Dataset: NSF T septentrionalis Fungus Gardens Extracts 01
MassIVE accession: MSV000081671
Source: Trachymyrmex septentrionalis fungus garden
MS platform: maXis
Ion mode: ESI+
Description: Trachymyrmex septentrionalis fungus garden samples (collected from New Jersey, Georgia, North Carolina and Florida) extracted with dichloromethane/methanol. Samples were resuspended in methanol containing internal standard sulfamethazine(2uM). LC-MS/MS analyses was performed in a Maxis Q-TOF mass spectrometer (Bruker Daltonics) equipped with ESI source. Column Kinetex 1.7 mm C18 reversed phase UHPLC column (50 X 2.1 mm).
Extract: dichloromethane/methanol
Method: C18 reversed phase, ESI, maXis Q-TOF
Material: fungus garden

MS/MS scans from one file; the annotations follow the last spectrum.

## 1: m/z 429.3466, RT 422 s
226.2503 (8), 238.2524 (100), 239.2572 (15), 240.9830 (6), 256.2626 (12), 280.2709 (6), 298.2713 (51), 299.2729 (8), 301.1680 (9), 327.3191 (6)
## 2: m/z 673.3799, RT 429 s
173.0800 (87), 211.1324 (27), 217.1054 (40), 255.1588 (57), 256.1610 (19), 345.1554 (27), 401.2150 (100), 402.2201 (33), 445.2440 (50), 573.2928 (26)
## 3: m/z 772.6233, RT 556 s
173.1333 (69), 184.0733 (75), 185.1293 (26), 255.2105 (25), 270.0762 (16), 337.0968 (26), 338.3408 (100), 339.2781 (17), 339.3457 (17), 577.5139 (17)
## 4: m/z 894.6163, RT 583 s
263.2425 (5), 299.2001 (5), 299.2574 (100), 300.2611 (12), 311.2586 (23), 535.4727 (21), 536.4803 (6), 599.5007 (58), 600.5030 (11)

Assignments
1 (429.3466): Ion formula C27H45N2O2+; adduct and structure open.
Fragment ions: 256.2626 = C16H34NO+; 238.2524 = C16H32N+
2 (673.3799): Ion formula C34H57O13+; adduct and structure open. Another ion of the same compound would help confirm this.
Fragment ions: 573.2928 = C28H45O12+; 445.2440 = C22H37O9+; 401.2150 = C20H33O8+; 345.1554 = C16H25O8+; 255.1588 = C14H23O4+; 211.1324 = C12H19O3+; 173.0800 = C8H13O4+
3 (772.6233): Level 3: PC O-36:2 | C44H86NO7P | [M+H]+. Only the total of carbons and double bonds is known.
Fragment ions: 338.3408 = C22H44NO+; 255.2105 = C19H27+; 184.0733 = C5H15NO4P+; 173.1333 = C13H17+
4 (894.6163): digalactosyldiacylglycerol; DGDG 15:0_16:1; C46H84O15; [M+NH4]+. Double-bond positions are not determined.
Fragment ions: 535.4727 = C34H63O4+; 311.2586 = C19H35O3+; 299.2574 = C18H35O3+; 299.2001 = C20H27O2+
